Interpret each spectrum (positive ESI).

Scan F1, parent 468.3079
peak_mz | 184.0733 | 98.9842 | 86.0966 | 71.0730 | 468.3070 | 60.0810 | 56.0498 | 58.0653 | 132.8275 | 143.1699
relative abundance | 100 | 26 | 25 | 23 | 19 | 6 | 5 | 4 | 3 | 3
ion | C5H15NO4P+ | H4O4P+ | C5H12N+ | - | C22H47NO7P+ precursor | C3H10N+ | C3H6N+ | C3H8N+ | - | -
Annotation: [M]+ of C22H47NO7P. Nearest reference: LPC 14:0; the fit is partial. Eluted at 11.8 min.

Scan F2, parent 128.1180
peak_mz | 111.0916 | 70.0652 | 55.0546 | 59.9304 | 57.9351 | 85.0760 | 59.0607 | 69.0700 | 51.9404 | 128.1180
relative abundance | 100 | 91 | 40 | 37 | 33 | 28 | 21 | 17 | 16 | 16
ion | C6H11N2+ loss of NH3 | C4H8N+ loss of C2H6N2 | C4H7+ loss of C2H7N3 | - | - | C4H9N2+ loss of C2H5N | C2H7N2+ loss of C4H7N | C5H9+ loss of CH5N3 | - | C6H14N3+ precursor
Annotation: Ion C6H14N3+, likely [M+H]+ of C6H13N3; structure open. Confidence 0.84. Eluted at 15.4 min.
Candidates for C6H13N3 [M+H]+, with the chance of each: 2-(2-methyl-4,5-dihydroimidazol-1-yl)ethanamine, CC1=NCCN1CCN, p=0.22 | (2-methyl-1,4,5,6-tetrahydropyrimidin-6-yl)methanamine, CC1=NCCC(CN)N1, p=0.06 | 2,6-dimethyl-1,4,5,6-tetrahydropyrimidin-4-amine, CC1=NC(N)CC(C)N1, p=0.04 | not listed, p=0.68

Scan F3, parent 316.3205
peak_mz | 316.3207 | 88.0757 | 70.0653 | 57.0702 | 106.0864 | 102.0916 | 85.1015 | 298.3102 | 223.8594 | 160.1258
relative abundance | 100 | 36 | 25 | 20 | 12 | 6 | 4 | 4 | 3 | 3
ion | C19H42NO2+ precursor | C4H10NO+ | C4H8N+ | C4H9+ | C4H12NO2+ | C5H12NO+ | C6H13+ | C19H40NO+ loss of H2O | - | -
Annotation: Level 3: related to the [M+H]+ ion of 2,2'-(Tetradecylimino)diethanol, CCCCCCCCCCCCCCN(CCO)CCO, with +CH2 (+14.0157 Da). 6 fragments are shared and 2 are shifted. That gives C19H41NO2 ([M+H]+). Suggests one more CH2 (methylated form or homolog). Eluted at 13.7 min.

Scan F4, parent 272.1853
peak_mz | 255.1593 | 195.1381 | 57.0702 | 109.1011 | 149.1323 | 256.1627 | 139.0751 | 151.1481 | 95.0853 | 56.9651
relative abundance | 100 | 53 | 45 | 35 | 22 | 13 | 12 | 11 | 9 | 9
ion | C14H23O4+ loss of NH3 | C12H19O2+ loss of C2H7NO2 | C4H9+ | C8H13+ | C11H17+ | - | C8H11O2+ | C11H19+ | C7H11+ | -
Annotation: Composition C14H26NO4+; not identified further. Confidence 1.00. Eluted at 9.8 min.

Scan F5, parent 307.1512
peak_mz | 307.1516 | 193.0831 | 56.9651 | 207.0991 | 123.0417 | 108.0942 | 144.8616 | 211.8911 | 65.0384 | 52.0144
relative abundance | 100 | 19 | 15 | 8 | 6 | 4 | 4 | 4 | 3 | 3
ion | C15H24NaO5+ precursor | C9H14NaO3+ | - | C10H16NaO3+ | C5H8NaO2+ | - | - | - | C5H5+ | -
Annotation: Ion C15H24NaO5+, likely [M+Na]+ of C15H24O5; structure open. Confidence 0.92. Eluted at 9.2 min.

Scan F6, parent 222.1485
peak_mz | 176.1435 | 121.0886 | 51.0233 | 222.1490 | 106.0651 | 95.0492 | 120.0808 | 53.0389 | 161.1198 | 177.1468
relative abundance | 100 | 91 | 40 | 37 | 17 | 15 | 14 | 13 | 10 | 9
ion | C12H18N+ loss of CH2O2 | C8H11N+• | C4H3+ | C13H20NO2+ precursor | C7H8N+ | C6H7O+ | C8H10N+ | C4H5+ | - | -
Annotation: Composition C13H20NO2+; not identified further. Likely class: Carboxylic acids and derivatives. Confidence 1.00. Eluted at 10.4 min.

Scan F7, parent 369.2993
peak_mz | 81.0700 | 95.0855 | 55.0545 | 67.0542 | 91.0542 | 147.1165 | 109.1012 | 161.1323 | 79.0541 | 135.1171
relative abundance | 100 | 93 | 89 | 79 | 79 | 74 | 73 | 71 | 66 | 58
ion | C6H9+ | C7H11+ | C4H7+ | C5H7+ | C7H7+ | C11H15+ | C8H13+ | C12H17+ | C6H7+ | C10H15+
Annotation: Composition C22H41O4+; not identified further. Confidence 0.95. Eluted at 13.5 min.

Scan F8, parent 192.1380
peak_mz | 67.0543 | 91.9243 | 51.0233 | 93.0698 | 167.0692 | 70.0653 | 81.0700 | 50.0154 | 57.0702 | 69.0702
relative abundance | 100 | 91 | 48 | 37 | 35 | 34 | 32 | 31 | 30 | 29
ion | C5H7+ | - | C4H3+ | C7H9+ loss of C5H9NO | - | C4H8N+ | C6H9+ | C4H2+• | C4H9+ | C5H9+
Annotation: Composition C12H18NO+; not identified further. Confidence 0.99. Eluted at 12.5 min.

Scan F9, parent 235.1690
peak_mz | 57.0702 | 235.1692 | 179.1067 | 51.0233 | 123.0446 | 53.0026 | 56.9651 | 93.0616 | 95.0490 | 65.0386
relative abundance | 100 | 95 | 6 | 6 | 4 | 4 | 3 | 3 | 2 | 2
ion | C4H9+ | C15H23O2+ precursor | C11H15O2+ loss of C4H8 | C4H3+ | - | - | - | - | - | -
Annotation: Composition C15H23O2+; not identified further. Confidence 1.00. Eluted at 12.5 min.

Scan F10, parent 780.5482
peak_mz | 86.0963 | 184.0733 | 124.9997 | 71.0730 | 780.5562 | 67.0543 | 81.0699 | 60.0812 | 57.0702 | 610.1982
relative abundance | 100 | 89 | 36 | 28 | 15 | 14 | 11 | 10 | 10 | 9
ion | C5H12N+ | C5H15NO4P+ | C2H6O4P+ | - | C44H79NO8P+ precursor | C5H7+ | C6H9+ | C3H10N+ | C4H9+ | -
Annotation: Composition C44H79NO8P+; not identified further. Likely class: Glycerophospholipids. Confidence 1.00. Eluted at 12.2 min.

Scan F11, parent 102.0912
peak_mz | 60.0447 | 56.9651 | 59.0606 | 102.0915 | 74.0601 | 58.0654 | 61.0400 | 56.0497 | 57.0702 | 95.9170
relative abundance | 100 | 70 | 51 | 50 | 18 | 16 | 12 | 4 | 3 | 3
ion | C2H6NO+ loss of C3H6 | - | - | C5H12NO+ precursor | C3H8NO+ loss of C2H4 | C3H8N+ loss of C2H4O | - | C3H6N+ loss of C2H6O | - | -
Annotation: Composition C5H12NO+; not identified further. Confidence 0.99. Eluted at 15.5 min.

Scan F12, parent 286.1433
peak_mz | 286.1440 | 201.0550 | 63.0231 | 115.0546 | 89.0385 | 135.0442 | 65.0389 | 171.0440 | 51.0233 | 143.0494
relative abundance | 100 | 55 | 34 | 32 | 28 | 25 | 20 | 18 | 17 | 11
ion | C17H20NO3+ precursor | C12H9O3+ loss of C5H11N | C5H3+ | C9H7+ | C7H5+ | C8H7O2+ | C5H5+ | C11H7O2+ | C4H3+ | C10H7O+
Annotation: Composition C17H20NO3+; not identified further. Confidence 1.00. Eluted at 10.9 min.

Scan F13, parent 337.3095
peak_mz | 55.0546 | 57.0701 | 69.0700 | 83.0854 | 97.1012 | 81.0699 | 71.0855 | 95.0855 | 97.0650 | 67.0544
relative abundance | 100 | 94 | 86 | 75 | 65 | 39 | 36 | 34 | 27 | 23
ion | C4H7+ | C4H9+ | C5H9+ | C6H11+ | C7H13+ | C6H9+ | C5H11+ | C7H11+ | C6H9O+ | C5H7+
Annotation: Composition C22H41O2+; not identified further. Confidence 0.97. Eluted at 14.8 min.

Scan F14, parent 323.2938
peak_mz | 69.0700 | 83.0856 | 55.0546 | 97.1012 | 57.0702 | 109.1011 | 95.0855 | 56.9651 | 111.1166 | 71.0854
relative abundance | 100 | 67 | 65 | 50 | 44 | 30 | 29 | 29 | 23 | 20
ion | C5H9+ | C6H11+ | C4H7+ | C7H13+ | C4H9+ | C8H13+ | C7H11+ | - | C8H15+ | C5H11+
Annotation: Composition C21H39O2+; not identified further. Confidence 0.98. Eluted at 14.3 min.

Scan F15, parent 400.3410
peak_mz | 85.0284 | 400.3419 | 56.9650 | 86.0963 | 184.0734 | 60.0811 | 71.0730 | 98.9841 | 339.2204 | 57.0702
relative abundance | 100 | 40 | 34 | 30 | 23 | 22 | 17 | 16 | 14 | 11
ion | C4H5O2+ | C23H46NO4+ precursor | - | C5H12N+ | - | C3H10N+ | - | - | - | C4H9+
Annotation: Composition C23H46NO4+; not identified further. Likely class: Fatty Acyls. Confidence 0.97. Eluted at 11.6 min.

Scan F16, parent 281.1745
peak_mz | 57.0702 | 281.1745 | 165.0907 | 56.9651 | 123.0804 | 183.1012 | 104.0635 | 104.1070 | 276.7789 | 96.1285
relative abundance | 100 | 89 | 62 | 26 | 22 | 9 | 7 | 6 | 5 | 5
ion | C4H9+ | C16H25O4+ precursor | C10H13O2+ | - | C8H11O+ | C10H15O3+ loss of C6H10O | - | - | - | -
Annotation: Composition C16H25O4+; not identified further. Confidence 0.99. Eluted at 10.7 min.

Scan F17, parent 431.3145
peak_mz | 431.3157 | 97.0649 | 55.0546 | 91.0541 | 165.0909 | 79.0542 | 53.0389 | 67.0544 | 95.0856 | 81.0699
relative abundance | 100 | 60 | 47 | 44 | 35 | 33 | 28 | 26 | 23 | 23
ion | C27H43O4+ precursor | C6H9O+ | C4H7+ | C7H7+ | C10H13O2+ | C6H7+ | C4H5+ | C5H7+ | C7H11+ | C6H9+
Annotation: Composition C27H43O4+; not identified further. Likely class: Steroids and steroid derivatives. Confidence 1.00. Eluted at 12.7 min.

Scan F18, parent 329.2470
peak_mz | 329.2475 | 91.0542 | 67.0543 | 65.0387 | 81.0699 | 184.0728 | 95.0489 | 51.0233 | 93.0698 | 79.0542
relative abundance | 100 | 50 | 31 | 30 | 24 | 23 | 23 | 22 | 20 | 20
ion | C22H33O2+ precursor | C7H7+ | C5H7+ | C5H5+ | C6H9+ | - | C6H7O+ | C4H3+ | C7H9+ | C6H7+
Annotation: Precursor ion composition C22H33O2+; no structure assigned. Eluted at 14.7 min.

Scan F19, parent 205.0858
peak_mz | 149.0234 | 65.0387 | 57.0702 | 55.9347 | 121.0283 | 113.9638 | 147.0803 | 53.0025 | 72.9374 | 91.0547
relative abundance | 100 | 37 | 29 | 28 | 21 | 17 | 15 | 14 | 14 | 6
ion | C8H5O3+ loss of C4H8 | C5H5+ | C4H9+ | - | C7H5O2+ loss of C5H8O | - | C10H11O+ loss of C2H2O2 | C3HO+ | - | C7H7+
Annotation: Composition C12H13O3+; not identified further. Likely class: Benzene and substituted derivatives. Confidence 1.00. Eluted at 13.2 min.

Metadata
Sample origin: Homo sapiens
Instrument: Q Exactive
Material: plasma
Clinical group: first episode psychosis
Project: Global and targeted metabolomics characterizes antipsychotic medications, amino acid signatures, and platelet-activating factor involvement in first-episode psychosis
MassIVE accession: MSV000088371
